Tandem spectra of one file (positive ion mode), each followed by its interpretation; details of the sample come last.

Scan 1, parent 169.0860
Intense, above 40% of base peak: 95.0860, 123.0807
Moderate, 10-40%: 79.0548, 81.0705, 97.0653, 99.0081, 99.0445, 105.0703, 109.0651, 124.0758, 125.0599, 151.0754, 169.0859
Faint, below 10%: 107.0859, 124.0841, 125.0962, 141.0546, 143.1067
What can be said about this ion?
The ion is C9H13O3+. Observed at 115 s.
Peaks: m/z 79.0548 C6H7+ loss of C3H6O3; m/z 81.0705 C6H9+ loss of C3H4O3; m/z 95.0860 C7H11+ loss of C2H2O3; m/z 97.0653 C6H9O+ loss of C3H4O2; m/z 99.0081 C4H3O3+ loss of C5H10; m/z 99.0445 C5H7O2+ loss of C4H6O; m/z 105.0703 C8H9+ loss of CH2O2 + H2O; m/z 107.0859 C8H11+ loss of CH2O3; m/z 109.0651 C7H9O+ loss of C2H4O2; m/z 123.0807 C8H11O+ loss of CH2O2; m/z 125.0599 C7H9O2+ loss of C2H4O; m/z 125.0962 C8H13O+ loss of CO2; m/z 141.0546 C7H9O3+ loss of C2H4; m/z 151.0754 C9H11O2+ loss of H2O; m/z 169.0859 precursor

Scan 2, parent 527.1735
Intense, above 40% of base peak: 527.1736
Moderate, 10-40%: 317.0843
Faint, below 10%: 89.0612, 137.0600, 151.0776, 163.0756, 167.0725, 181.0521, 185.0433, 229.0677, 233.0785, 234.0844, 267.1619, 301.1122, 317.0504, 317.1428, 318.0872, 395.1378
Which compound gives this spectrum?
Ion C22H32NaO13+, likely [M+Na]+ of C22H32O13; structure open. Observed at 134 s.
Structure candidates for C22H32O13 [M+Na]+, most likely first: 18% COc1cc(C=CCO)cc(OC)c1OC1OC(COC2OCC(O)(CO)C2O)C(O)C(O)C1O; 82% other
Peaks: m/z 137.0600 C8H9O2+; m/z 163.0756 C10H11O2+; m/z 229.0677 C8H14NaO6+; m/z 233.0785 C11H14NaO4+; m/z 317.0504 C12H13O10+; m/z 317.0843 C11H18NaO9+; m/z 527.1736 precursor

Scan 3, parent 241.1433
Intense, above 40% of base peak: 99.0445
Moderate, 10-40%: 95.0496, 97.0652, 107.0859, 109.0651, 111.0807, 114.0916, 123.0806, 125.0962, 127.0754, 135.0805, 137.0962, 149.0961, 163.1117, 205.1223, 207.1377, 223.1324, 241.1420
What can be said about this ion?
Ion C13H21O4+, likely [M+H]+ of C13H20O4; structure open. Observed at 128 s.
Peaks: m/z 95.0496 C6H7O+ loss of C7H14O3; m/z 97.0652 C6H9O+ loss of C7H12O3; m/z 99.0445 C5H7O2+ loss of C8H14O2; m/z 107.0859 C8H11+ loss of C5H10O4; m/z 109.0651 C7H9O+ loss of C6H12O3; m/z 111.0807 C7H11O+ loss of C6H10O3; m/z 123.0806 C8H11O+ loss of C5H10O3; m/z 125.0962 C8H13O+ loss of C5H8O3; m/z 127.0754 C7H11O2+ loss of C6H10O2; m/z 135.0805 C9H11O+ loss of C4H10O3; m/z 137.0962 C9H13O+ loss of C4H8O3; m/z 149.0961 C10H13O+ loss of C3H8O3; m/z 163.1117 C11H15O+ loss of C2H6O3; m/z 205.1223 C13H17O2+ loss of 2 H2O; m/z 223.1324 C13H19O3+ loss of H2O; m/z 241.1420 precursor

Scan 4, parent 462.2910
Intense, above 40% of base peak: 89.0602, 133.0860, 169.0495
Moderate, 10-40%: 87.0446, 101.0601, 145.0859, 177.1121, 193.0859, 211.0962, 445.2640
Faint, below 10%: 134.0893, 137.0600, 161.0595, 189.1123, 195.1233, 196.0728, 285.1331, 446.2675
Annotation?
Ion C19H44NO11+, likely [M+NH4]+ of C19H40O11; structure open. Class: Glycerolipids. Observed at 123 s.
Peaks: m/z 87.0446 C4H7O2+; m/z 89.0602 C4H9O2+; m/z 101.0601 C5H9O2+; m/z 137.0600 C8H9O2+; m/z 145.0859 C7H13O3+; m/z 161.0595 C10H9O2+; m/z 169.0495 C8H9O4+; m/z 177.1121 C8H17O4+; m/z 189.1123 C9H17O4+; m/z 193.0859 C11H13O3+; m/z 195.1233 C8H19O5+; m/z 211.0962 C11H15O4+; m/z 445.2640 C19H41O11+ loss of NH3

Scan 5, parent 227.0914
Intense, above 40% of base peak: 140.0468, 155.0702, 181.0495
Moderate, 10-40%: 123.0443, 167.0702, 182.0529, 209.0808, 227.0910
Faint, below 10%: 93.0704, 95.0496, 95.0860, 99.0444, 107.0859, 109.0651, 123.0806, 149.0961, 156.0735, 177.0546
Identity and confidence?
Ion C11H15O5+, likely [M+H]+ of C11H14O5; structure open. Class: Organooxygen compounds. Observed at 122 s.
Structure candidates for C11H14O5 [M+H]+, most likely first: 40% COc1cc(C(=O)CCO)cc(OC)c1O; 60% other
Peaks: m/z 93.0704 C7H9+ loss of C4H6O5; m/z 95.0496 C6H7O+ loss of C5H8O4; m/z 95.0860 C7H11+ loss of C4H4O5; m/z 99.0444 C5H7O2+ loss of C6H8O3; m/z 107.0859 C8H11+ loss of C3H4O5; m/z 109.0651 C7H9O+ loss of C4H6O4; m/z 123.0443 C7H7O2+ loss of C4H8O3; m/z 123.0806 C8H11O+ loss of C3H4O4; m/z 140.0468 C7H8O3+•; m/z 149.0961 C10H13O+ loss of CH2O4; m/z 155.0702 C8H11O3+ loss of C3H4O2; m/z 167.0702 C9H11O3+ loss of C2H4O2; m/z 177.0546 C10H9O3+ loss of CH6O2; m/z 181.0495 C9H9O4+ loss of C2H6O; m/z 209.0808 C11H13O4+ loss of H2O; m/z 227.0910 precursor

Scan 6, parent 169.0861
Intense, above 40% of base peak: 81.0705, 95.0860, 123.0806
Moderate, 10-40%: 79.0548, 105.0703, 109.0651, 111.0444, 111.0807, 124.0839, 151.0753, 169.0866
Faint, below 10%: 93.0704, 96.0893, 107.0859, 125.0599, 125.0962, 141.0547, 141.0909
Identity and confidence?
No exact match. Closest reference: Terrein, CCCC1CC(=O)C(=O)C1=O ([M+H]+ 155.0703), shifted by +14.0157 (+CH2). Ion C9H13O3+, neutral C9H12O3. The link is tentative. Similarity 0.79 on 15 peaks. Observed at 126 s.
Peaks: m/z 79.0548 C6H7+ loss of C3H6O3; m/z 81.0705 C6H9+ loss of C3H4O3; m/z 93.0704 C7H9+ loss of C2H4O3; m/z 95.0860 C7H11+ loss of C2H2O3; m/z 105.0703 C8H9+ loss of CH2O2 + H2O; m/z 107.0859 C8H11+ loss of CH2O3; m/z 109.0651 C7H9O+ loss of C2H4O2; m/z 111.0444 C6H7O2+ loss of C3H6O; m/z 111.0807 C7H11O+ loss of C2H2O2; m/z 123.0806 C8H11O+ loss of CH2O2; m/z 125.0599 C7H9O2+ loss of C2H4O; m/z 141.0909 C8H13O2+ loss of CO; m/z 151.0753 C9H11O2+ loss of H2O; m/z 169.0866 precursor

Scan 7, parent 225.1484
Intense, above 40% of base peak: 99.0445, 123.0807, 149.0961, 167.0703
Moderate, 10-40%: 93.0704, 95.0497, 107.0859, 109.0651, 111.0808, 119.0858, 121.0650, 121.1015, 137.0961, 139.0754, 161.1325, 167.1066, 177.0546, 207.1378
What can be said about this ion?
The ion is C13H21O3+. Observed at 127 s.
Peaks: m/z 93.0704 C7H9+ loss of C6H12O3; m/z 95.0497 C6H7O+ loss of C7H14O2; m/z 99.0445 C5H7O2+ loss of C8H14O; m/z 107.0859 C8H11+ loss of C5H10O3; m/z 109.0651 C7H9O+ loss of C6H12O2; m/z 111.0808 C7H11O+ loss of C6H10O2; m/z 119.0858 C9H11+ loss of C4H10O3; m/z 121.0650 C8H9O+ loss of C5H12O2; m/z 121.1015 C9H13+ loss of C4H8O3; m/z 123.0807 C8H11O+ loss of C5H10O2; m/z 137.0961 C9H13O+ loss of C4H8O2; m/z 139.0754 C8H11O2+ loss of C5H10O; m/z 149.0961 C10H13O+ loss of C3H8O2; m/z 161.1325 C12H17+ loss of CH2O2 + H2O; m/z 167.0703 C9H11O3+ loss of C4H10; m/z 167.1066 C10H15O2+ loss of C3H6O; m/z 207.1378 C13H19O2+ loss of H2O

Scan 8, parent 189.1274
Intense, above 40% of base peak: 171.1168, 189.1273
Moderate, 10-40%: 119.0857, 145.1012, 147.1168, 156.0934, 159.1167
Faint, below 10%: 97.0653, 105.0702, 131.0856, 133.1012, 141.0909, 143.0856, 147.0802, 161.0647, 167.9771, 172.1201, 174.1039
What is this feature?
The ion is C13H17O+. Observed at 114 s.
Peaks: m/z 97.0653 C6H9O+ loss of C7H8; m/z 105.0702 C8H9+ loss of C5H8O; m/z 119.0857 C9H11+ loss of C4H6O; m/z 131.0856 C10H11+ loss of C3H6O; m/z 143.0856 C11H11+ loss of C2H6O; m/z 145.1012 C11H13+ loss of C2H4O; m/z 147.0802 C10H11O+ loss of C3H6; m/z 147.1168 C11H15+ loss of C2H2O; m/z 156.0934 C12H12+•; m/z 159.1167 C12H15+ loss of CH2O; m/z 171.1168 C13H15+ loss of H2O; m/z 189.1273 precursor

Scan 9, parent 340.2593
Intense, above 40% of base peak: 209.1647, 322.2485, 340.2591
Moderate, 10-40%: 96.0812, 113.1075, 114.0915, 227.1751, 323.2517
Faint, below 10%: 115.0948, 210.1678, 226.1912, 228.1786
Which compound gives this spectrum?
The ion is C18H34N3O3+. Class: Lactams. Observed at 120 s.
Peaks: m/z 96.0812 C6H10N+; m/z 113.1075 C6H13N2+; m/z 114.0915 C6H12NO+; m/z 209.1647 C12H21N2O+ loss of C6H13NO2; m/z 226.1912 C12H24N3O+ loss of C6H10O2; m/z 227.1751 C12H23N2O2+ loss of C6H11NO; m/z 322.2485 C18H32N3O2+ loss of H2O; m/z 340.2591 precursor

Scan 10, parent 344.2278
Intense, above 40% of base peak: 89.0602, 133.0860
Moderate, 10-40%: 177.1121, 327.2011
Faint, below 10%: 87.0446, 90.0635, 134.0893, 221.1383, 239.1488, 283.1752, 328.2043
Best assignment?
Best structure, with high confidence: heptaethylene glycol, OCCOCCOCCOCCOCCOCCOCCO (C14H30O8, [M+NH4]+). Class: Organooxygen compounds. Observed at 112 s.
Structure candidates for C14H30O8 [M+NH4]+, most likely first: 96% heptaethylene glycol, OCCOCCOCCOCCOCCOCCOCCO; 4% other
Peaks: m/z 89.0602 C4H9O2+; m/z 177.1121 C8H17O4+ loss of C6H17NO4; m/z 327.2011 C14H31O8+ loss of NH3

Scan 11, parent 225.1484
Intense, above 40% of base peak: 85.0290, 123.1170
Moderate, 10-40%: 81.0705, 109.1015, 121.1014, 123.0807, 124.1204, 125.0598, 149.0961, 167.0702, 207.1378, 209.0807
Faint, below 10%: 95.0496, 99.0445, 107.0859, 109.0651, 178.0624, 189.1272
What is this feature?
The ion is C13H21O3+. Observed at 115 s.
Peaks: m/z 81.0705 C6H9+ loss of C7H12O3; m/z 85.0290 C4H5O2+ loss of C9H16O; m/z 95.0496 C6H7O+ loss of C7H14O2; m/z 99.0445 C5H7O2+ loss of C8H14O; m/z 107.0859 C8H11+ loss of C5H10O3; m/z 109.0651 C7H9O+ loss of C6H12O2; m/z 109.1015 C8H13+ loss of C5H8O3; m/z 121.1014 C9H13+ loss of C4H8O3; m/z 123.0807 C8H11O+ loss of C5H10O2; m/z 123.1170 C9H15+ loss of C4H6O3; m/z 125.0598 C7H9O2+ loss of C6H12O; m/z 149.0961 C10H13O+ loss of C3H8O2; m/z 167.0702 C9H11O3+ loss of C4H10; m/z 189.1272 C13H17O+ loss of 2 H2O; m/z 207.1378 C13H19O2+ loss of H2O

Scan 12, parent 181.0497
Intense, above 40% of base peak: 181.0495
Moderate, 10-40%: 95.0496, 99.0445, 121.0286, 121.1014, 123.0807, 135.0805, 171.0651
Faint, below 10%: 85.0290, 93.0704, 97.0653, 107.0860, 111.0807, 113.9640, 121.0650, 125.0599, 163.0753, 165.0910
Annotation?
The ion is C9H9O4+. Possibly formed in the source. Observed at 128 s.
Peaks: m/z 85.0290 C4H5O2+ loss of C5H4O2; m/z 93.0704 C7H9+ loss of C2O4; m/z 95.0496 C6H7O+ loss of C3H2O3; m/z 97.0653 C6H9O+ loss of C3O3; m/z 99.0445 C5H7O2+ loss of C4H2O2; m/z 121.0286 C7H5O2+ loss of C2H4O2; m/z 125.0599 C7H9O2+ loss of C2O2; m/z 181.0495 precursor

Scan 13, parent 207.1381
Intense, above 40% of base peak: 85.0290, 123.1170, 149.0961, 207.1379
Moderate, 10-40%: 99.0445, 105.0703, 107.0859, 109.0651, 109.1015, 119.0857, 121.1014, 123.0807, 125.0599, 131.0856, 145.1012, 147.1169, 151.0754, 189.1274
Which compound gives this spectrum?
The ion is C13H19O2+. Observed at 116 s.
Peaks: m/z 85.0290 C4H5O2+ loss of C9H14; m/z 99.0445 C5H7O2+ loss of C8H12; m/z 105.0703 C8H9+ loss of C5H10O2; m/z 107.0859 C8H11+ loss of C5H8O2; m/z 109.0651 C7H9O+ loss of C6H10O; m/z 109.1015 C8H13+ loss of C5H6O2; m/z 119.0857 C9H11+ loss of C4H8O2; m/z 121.1014 C9H13+ loss of C4H6O2; m/z 123.0807 C8H11O+ loss of C5H8O; m/z 123.1170 C9H15+ loss of C4H4O2; m/z 125.0599 C7H9O2+ loss of C6H10; m/z 131.0856 C10H11+ loss of C3H8O2; m/z 145.1012 C11H13+ loss of C2H6O2; m/z 147.1169 C11H15+ loss of C2H4O2; m/z 149.0961 C10H13O+ loss of C3H6O; m/z 151.0754 C9H11O2+ loss of C4H8; m/z 189.1274 C13H17O+ loss of H2O; m/z 207.1379 precursor

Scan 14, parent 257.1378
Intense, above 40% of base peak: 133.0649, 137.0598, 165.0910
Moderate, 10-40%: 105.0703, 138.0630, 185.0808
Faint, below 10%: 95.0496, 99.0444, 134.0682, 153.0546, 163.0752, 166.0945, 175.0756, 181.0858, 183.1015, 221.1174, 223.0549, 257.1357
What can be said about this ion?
Ion C13H21O5+, likely [M+H]+ of C13H20O5; structure open. Observed at 113 s.
Structure candidates for C13H20O5 [M+H]+, most likely first: 18% 2-[4-(3-Hydroxypropyl)-2-methoxyphenoxy]-1,3-propanediol, COc1cc(CCCO)ccc1OC(CO)CO; 82% other
Peaks: m/z 95.0496 C6H7O+ loss of C7H14O4; m/z 99.0444 C5H7O2+ loss of C8H14O3; m/z 105.0703 C8H9+ loss of C5H12O5; m/z 133.0649 C9H9O+ loss of C4H12O4; m/z 137.0598 C8H9O2+ loss of C5H12O3; m/z 153.0546 C8H9O3+ loss of C5H12O2; m/z 163.0752 C10H11O2+ loss of C3H10O3; m/z 165.0910 C10H13O2+ loss of C3H8O3; m/z 175.0756 C11H11O2+ loss of C2H10O3; m/z 181.0858 C10H13O3+ loss of C3H8O2; m/z 183.1015 C10H15O3+ loss of C3H6O2; m/z 185.0808 C9H13O4+ loss of C4H8O; m/z 221.1174 C13H17O3+ loss of 2 H2O; m/z 257.1357 precursor

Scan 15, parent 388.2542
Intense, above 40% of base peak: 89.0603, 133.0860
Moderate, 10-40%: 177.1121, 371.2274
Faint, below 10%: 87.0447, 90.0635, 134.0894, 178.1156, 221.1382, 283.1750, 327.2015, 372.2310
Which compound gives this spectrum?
Best structure, with high confidence: Octaethylene glycol, OCCOCCOCCOCCOCCOCCOCCOCCO (C16H34O9, [M+NH4]+). Class: Organooxygen compounds. Observed at 124 s.
Structure candidates for C16H34O9 [M+NH4]+, most likely first: 90% Octaethylene glycol, OCCOCCOCCOCCOCCOCCOCCOCCO; 10% other
Peaks: m/z 89.0603 C4H9O2+; m/z 177.1121 C8H17O4+; m/z 371.2274 C16H35O9+ loss of NH3

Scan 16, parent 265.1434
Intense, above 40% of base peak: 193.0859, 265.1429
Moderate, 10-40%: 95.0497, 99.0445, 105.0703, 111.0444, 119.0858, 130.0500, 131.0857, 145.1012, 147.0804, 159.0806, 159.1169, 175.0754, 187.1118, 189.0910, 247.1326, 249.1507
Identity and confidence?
The ion is C15H21O4+. Observed at 132 s.
Peaks: m/z 95.0497 C6H7O+ loss of C9H14O3; m/z 99.0445 C5H7O2+ loss of C10H14O2; m/z 105.0703 C8H9+ loss of C7H12O4; m/z 111.0444 C6H7O2+ loss of C9H14O2; m/z 119.0858 C9H11+ loss of C6H10O4; m/z 131.0857 C10H11+ loss of C5H10O4; m/z 145.1012 C11H13+ loss of C4H8O4; m/z 147.0804 C10H11O+ loss of C5H10O3; m/z 159.0806 C11H11O+ loss of C4H10O3; m/z 159.1169 C12H15+ loss of C3H6O4; m/z 175.0754 C11H11O2+ loss of C4H10O2; m/z 187.1118 C13H15O+ loss of C2H6O3; m/z 189.0910 C12H13O2+ loss of C3H8O2; m/z 193.0859 C11H13O3+ loss of C4H8O; m/z 247.1326 C15H19O3+ loss of H2O; m/z 265.1429 precursor

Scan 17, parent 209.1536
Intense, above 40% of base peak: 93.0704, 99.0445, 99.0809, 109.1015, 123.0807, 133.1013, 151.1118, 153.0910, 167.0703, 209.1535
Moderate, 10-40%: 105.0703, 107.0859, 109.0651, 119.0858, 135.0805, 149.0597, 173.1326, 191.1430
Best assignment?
Level 4: C13H21O2+. Observed at 135 s.
Peaks: m/z 93.0704 C7H9+ loss of C6H12O2; m/z 99.0445 C5H7O2+ loss of C8H14; m/z 99.0809 C6H11O+ loss of C7H10O; m/z 105.0703 C8H9+ loss of C5H12O2; m/z 107.0859 C8H11+ loss of C5H10O2; m/z 109.0651 C7H9O+ loss of C6H12O; m/z 109.1015 C8H13+ loss of C5H8O2; m/z 119.0858 C9H11+ loss of C4H10O2; m/z 123.0807 C8H11O+ loss of C5H10O; m/z 135.0805 C9H11O+ loss of C4H10O; m/z 151.1118 C10H15O+ loss of C3H6O; m/z 153.0910 C9H13O2+ loss of C4H8; m/z 173.1326 C13H17+ loss of 2 H2O; m/z 191.1430 C13H19O+ loss of H2O; m/z 209.1535 precursor

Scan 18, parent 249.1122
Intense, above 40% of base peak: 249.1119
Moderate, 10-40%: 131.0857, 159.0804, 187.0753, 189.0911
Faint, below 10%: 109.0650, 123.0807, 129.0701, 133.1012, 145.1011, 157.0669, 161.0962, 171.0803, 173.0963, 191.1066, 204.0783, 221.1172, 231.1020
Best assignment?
The ion is C14H17O4+. Observed at 125 s.
Peaks: m/z 109.0650 C7H9O+ loss of C7H8O3; m/z 123.0807 C8H11O+ loss of C6H6O3; m/z 129.0701 C10H9+ loss of C4H8O4; m/z 131.0857 C10H11+ loss of C4H6O4; m/z 145.1011 C11H13+ loss of C3H4O4; m/z 159.0804 C11H11O+ loss of C3H6O3; m/z 161.0962 C11H13O+ loss of C3H4O3; m/z 171.0803 C12H11O+ loss of C2H6O3; m/z 173.0963 C12H13O+ loss of C2H4O3; m/z 187.0753 C12H11O2+ loss of C2H6O2; m/z 189.0911 C12H13O2+ loss of C2H4O2; m/z 191.1066 C12H15O2+ loss of C2H2O2; m/z 204.0783 C12H12O3+•; m/z 221.1172 C13H17O3+ loss of CO; m/z 231.1020 C14H15O3+ loss of H2O; m/z 249.1119 precursor

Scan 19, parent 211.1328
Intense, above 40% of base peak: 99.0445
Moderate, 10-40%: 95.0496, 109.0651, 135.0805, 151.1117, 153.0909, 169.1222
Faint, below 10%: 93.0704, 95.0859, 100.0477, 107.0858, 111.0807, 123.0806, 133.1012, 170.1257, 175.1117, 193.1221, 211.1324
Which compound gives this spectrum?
The ion is C12H19O3+. Observed at 114 s.
Peaks: m/z 93.0704 C7H9+ loss of C5H10O3; m/z 95.0496 C6H7O+ loss of C6H12O2; m/z 95.0859 C7H11+ loss of C5H8O3; m/z 99.0445 C5H7O2+ loss of C7H12O; m/z 107.0858 C8H11+ loss of C4H8O3; m/z 109.0651 C7H9O+ loss of C5H10O2; m/z 111.0807 C7H11O+ loss of C5H8O2; m/z 135.0805 C9H11O+ loss of C3H8O2; m/z 151.1117 C10H15O+ loss of C2H4O2; m/z 153.0909 C9H13O2+ loss of C3H6O; m/z 169.1222 C10H17O2+ loss of C2H2O; m/z 175.1117 C12H15O+ loss of 2 H2O; m/z 193.1221 C12H17O2+ loss of H2O; m/z 211.1324 precursor

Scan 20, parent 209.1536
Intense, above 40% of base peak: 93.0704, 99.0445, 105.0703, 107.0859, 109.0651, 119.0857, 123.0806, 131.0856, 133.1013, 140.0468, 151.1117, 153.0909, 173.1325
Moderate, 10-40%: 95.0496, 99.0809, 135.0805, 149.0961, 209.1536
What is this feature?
The ion is C13H21O2+. Observed at 129 s.
Peaks: m/z 93.0704 C7H9+ loss of C6H12O2; m/z 95.0496 C6H7O+ loss of C7H14O; m/z 99.0445 C5H7O2+ loss of C8H14; m/z 99.0809 C6H11O+ loss of C7H10O; m/z 105.0703 C8H9+ loss of C5H12O2; m/z 107.0859 C8H11+ loss of C5H10O2; m/z 109.0651 C7H9O+ loss of C6H12O; m/z 119.0857 C9H11+ loss of C4H10O2; m/z 123.0806 C8H11O+ loss of C5H10O; m/z 131.0856 C10H11+ loss of C3H10O2; m/z 135.0805 C9H11O+ loss of C4H10O; m/z 149.0961 C10H13O+ loss of C3H8O; m/z 151.1117 C10H15O+ loss of C3H6O; m/z 153.0909 C9H13O2+ loss of C4H8; m/z 173.1325 C13H17+ loss of 2 H2O; m/z 209.1536 precursor

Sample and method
Species named by the depositors: Homo sapiens
MS platform: Q Exactive
Study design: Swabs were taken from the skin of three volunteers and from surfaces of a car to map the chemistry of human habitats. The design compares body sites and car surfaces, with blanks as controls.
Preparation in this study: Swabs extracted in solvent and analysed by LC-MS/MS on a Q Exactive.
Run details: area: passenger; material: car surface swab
Data set: MS Group 3 through 3
Keywords: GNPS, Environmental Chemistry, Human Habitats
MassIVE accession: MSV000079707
